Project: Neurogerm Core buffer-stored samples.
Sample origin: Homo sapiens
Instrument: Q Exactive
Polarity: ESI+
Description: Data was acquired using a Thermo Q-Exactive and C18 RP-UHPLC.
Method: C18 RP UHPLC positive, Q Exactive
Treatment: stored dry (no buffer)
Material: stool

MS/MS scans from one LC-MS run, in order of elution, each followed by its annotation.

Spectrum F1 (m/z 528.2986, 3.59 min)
161.1324 37 C12H17+
180.1018 26 C10H14NO2+
255.2104 26 C19H27+
353.1788 37 C19H29O4S+
403.1863 12
412.3208 73
430.3312 35 C27H44NO3+ (loss of H2O4S)
510.2883 100 C27H44NO6S+ (loss of H2O)
511.2911 11
528.3004 39 precursor
Ion C27H46NO7S+, likely [M+H]+ of C27H45NO7S; structure open. Estimated probability 0.94.

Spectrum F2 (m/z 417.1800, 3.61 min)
107.0491 99 C7H7O+
130.0651 53 C9H8N+
146.0600 8 C9H8NO+
188.0705 81 C11H10NO2+
205.0973 5 C11H13N2O2+
234.0914 10 C16H12NO+
294.1118 100 C18H16NO3+
295.1146 9
311.1383 15 C18H19N2O3+
400.1543 16 C25H22NO4+ (loss of NH3)
Ion C25H25N2O4+, likely [M+H]+ of C25H24N2O4; structure open. Estimated probability 0.98.

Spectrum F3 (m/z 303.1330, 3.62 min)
124.0757 23 C7H10NO+
138.0913 3
180.1019 100 C10H14NO2+
207.1016 4 C12H15O3+ (loss of C4H4N2O)
229.1336 5 C14H17N2O+ (loss of C2H2O3)
243.1130 11 C14H15N2O2+ (loss of C2H4O2)
257.1286 26 C15H17N2O2+ (loss of CH2O2)
285.1228 50 C16H17N2O3+ (loss of H2O)
286.1259 4
303.1331 6 precursor
Ion C16H19N2O4+, likely [M+H]+ of C16H18N2O4; structure open. Estimated probability 0.90.
Possible structures for C16H18N2O4 [M+H]+ (probability): C=CC1=C(C)C(=CC2=C(C)C(CCC(=O)O)C(=O)N2)NC1=O (17%); not listed (83%)

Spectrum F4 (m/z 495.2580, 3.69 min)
71.0494 27 C4H7O+
99.0440 77 C5H7O2+
133.1012 29 C10H13+
135.1167 42 C10H15+
159.1169 68 C12H15+
175.1481 100 C13H19+
201.1273 95 C14H17O+
247.1323 83 C15H19O3+
265.1422 45 C15H21O4+
371.2220 26 C23H31O4+
Composition C26H39O9+; not identified further. Estimated probability 0.92.

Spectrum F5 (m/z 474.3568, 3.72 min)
81.0336 2 C5H5O+
99.0439 2 C5H7O2+
100.0756 4 C5H10NO+
128.0706 32 C6H10NO2+
140.1069 3 C8H14NO+
156.1018 2 C8H14NO2+
180.1019 2 C10H14NO2+
281.2254 2 C21H29+
299.2362 3 C21H31O+
474.3577 100 precursor
Composition C29H48NO4+; not identified further. Estimated probability 0.93.

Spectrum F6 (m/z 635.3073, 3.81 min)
83.0856 7 C6H11+
89.0597 5
126.0914 5 C7H12NO+
180.1017 8 C10H14NO2+
283.1078 8 C16H15N2O3+
343.1290 92 C18H19N2O5+
344.1321 7
510.2234 100 C27H32N3O7+
511.2267 14
635.3073 30 precursor
Ion C34H43N4O8+, likely [M+H]+ of C34H42N4O8; structure open. Estimated probability 0.97.

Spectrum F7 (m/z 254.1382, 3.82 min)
145.1012 19 C11H13+
163.0753 26 C10H11O2+ (loss of C3H9NO2)
173.0961 8 C12H13O+ (loss of CH7NO3)
191.1067 100 C12H15O2+ (loss of CH5NO2)
192.1106 7
210.1092 4
219.1017 88 C13H15O3+ (loss of H2O + NH3)
220.1048 7
254.1385 48 precursor
Ibuprofen carboxy acid, CC(Cc1ccc(C(C)C(=O)O)cc1)C(=O)O; C13H16O4, [M+NH4]+. No standard was run. Likely class: Phenylpropanoic acids. Estimated probability 0.92.
Possible structures for C13H16O4 [M+NH4]+ (probability): Ibuprofen carboxy acid, CC(Cc1ccc(C(C)C(=O)O)cc1)C(=O)O (92%); not listed (8%)

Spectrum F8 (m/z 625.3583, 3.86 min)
231.1129 9 C13H15N2O2+
301.1538 37 C17H21N2O3+
329.1491 13 C18H21N2O4+
343.1653 34 C19H23N2O4+
344.1729 100 C19H24N2O4+•
345.1765 10
468.2491 95 C26H34N3O5+
469.2526 16
593.3334 64 C33H45N4O6+ (loss of CH4O)
594.3364 11
Ion C34H49N4O7+, likely [M+H]+ of C34H48N4O7; structure open. Likely class: Tetrapyrroles and derivatives. Estimated probability 0.98.

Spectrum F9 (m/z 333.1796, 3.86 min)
120.0807 6 C8H10N+
162.0913 6 C10H12NO+
243.1488 6 C15H19N2O+ (loss of C3H6O3)
245.1282 9 C14H17N2O2+ (loss of C4H8O2)
257.1646 100 C16H21N2O+ (loss of C2H4O3)
258.1678 9
260.1514 6
301.1537 28 C17H21N2O3+ (loss of CH4O)
302.1609 14
333.1804 51 precursor
Ion C18H25N2O4+, likely [M+H]+ of C18H24N2O4; structure open. Estimated probability 0.98.

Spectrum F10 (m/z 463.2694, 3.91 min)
95.0855 41 C7H11+
263.0809 49
309.0865 74
360.1346 49
367.2272 53 C24H31O3+ (loss of C2H8O4)
385.2375 100 C24H33O4+ (loss of C2H6O3)
403.2479 77 C24H35O5+ (loss of C2H4O2)
409.2372 61 C26H33O4+ (loss of 3 H2O)
427.2477 68 C26H35O5+ (loss of 2 H2O)
445.2575 73 C26H37O6+ (loss of H2O)
Composition C26H39O7+; not identified further. Estimated probability 0.98.

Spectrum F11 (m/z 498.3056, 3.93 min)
180.1020 81 C10H14NO2+
187.1474 35 C14H19+
315.2314 100 C21H31O2+
327.1955 44
369.2054 57 C23H29O4+
375.2528 72 C23H35O4+
385.2387 41 C24H33O4+
387.2163 50 C23H31O5+
445.2567 53 C26H37O6+ (loss of 2 H2O + NH3)
481.2797 37 C26H41O8+ (loss of NH3)
Composition C26H44NO8+; not identified further. Estimated probability 0.93.

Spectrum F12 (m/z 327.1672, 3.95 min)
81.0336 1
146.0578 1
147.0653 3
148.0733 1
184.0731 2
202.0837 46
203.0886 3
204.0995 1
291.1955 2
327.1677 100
No annotation.

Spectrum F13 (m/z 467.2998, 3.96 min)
113.0960 100 C7H13O+
145.1012 40 C11H13+
161.1328 52 C12H17+
173.1328 42 C13H17+
180.1017 46
187.1481 73 C14H19+
233.1539 41 C15H21O2+
243.1377 42 C16H19O2+
301.2505 53
361.2739 56 C23H37O3+
Composition C26H43O7+; not identified further. Estimated probability 0.92.

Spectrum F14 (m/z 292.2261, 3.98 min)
83.0856 3
108.0807 24 C7H10N+
126.0914 7 C7H12NO+
150.0914 11 C9H12NO+
166.0863 6 C9H12NO2+
167.0898 2
168.1019 80 C9H14NO2+
274.2161 17 C18H28NO+ (loss of H2O)
275.1750 3
292.2265 100 precursor
Composition C18H30NO2+; not identified further. Estimated probability 0.99.

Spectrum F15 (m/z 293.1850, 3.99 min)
55.0547 2
83.0857 4 C6H11+
108.0807 29 C7H10N+
126.0913 7 C7H12NO+
150.0913 13 C9H12NO+
168.1019 100 C9H14NO2+
169.1053 5
274.2163 3
275.1749 4
293.1848 6 precursor
Composition C16H25N2O3+; not identified further. Estimated probability 0.98.

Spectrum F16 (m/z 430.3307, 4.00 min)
81.0336 2 C5H5O+
100.0756 3 C5H10NO+
128.0706 22 C6H10NO2+
140.1071 2 C8H14NO+
147.1166 1
156.1019 1 C8H14NO2+
161.1325 3 C12H17+
255.2103 2 C19H27+
273.2210 2 C19H29O+
430.3316 100 precursor
Composition C27H44NO3+; not identified further. Estimated probability 1.00.

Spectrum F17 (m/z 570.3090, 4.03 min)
70.0654 37 C4H8N+
161.1324 51 C12H17+
255.2104 50 C19H27+
353.1783 43 C19H29O4S+
394.3100 27 C27H40NO+
412.3212 90 C27H42NO2+
430.3316 42 C27H44NO3+
463.2499 26 C26H39O5S+
510.2883 100 C27H44NO6S+ (loss of C2H4O2)
570.3093 82 precursor
Ion C29H48NO8S+, likely [M+H]+ of C29H47NO8S; structure open. Likely class: Steroids and steroid derivatives. Estimated probability 0.93.

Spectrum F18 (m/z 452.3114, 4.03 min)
83.0607 3 C4H7N2+
83.0858 3
95.0604 8 C5H7N2+
110.0713 54 C5H8N3+
112.0869 4 C5H10N3+
156.0768 25 C6H10N3O2+
180.1016 7
406.3066 16 C23H40N3O3+ (loss of CH2O2)
433.3408 3
452.3118 100 precursor
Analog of FA 18:2 amide of histidine; mass difference +34.0055, +H2O2. 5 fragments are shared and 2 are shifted. Likely C24H41N3O5, observed as [M+H]+. Treat the relationship as a lead only.

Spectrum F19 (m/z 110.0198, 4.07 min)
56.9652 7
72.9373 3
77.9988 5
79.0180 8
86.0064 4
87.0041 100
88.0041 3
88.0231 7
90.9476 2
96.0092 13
Not annotated.

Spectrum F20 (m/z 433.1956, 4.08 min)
138.0913 15 C8H12NO+
166.0862 64 C9H12NO2+
180.1019 39 C10H14NO2+
206.0811 20 C11H12NO3+
220.0968 18 C12H14NO3+
248.0916 18 C13H14NO4+
266.1018 100 C13H16NO5+
290.1021 19 C15H16NO5+
294.0966 56 C14H16NO6+
433.1961 31 precursor
Composition C22H29N2O7+; not identified further. Estimated probability 0.98.
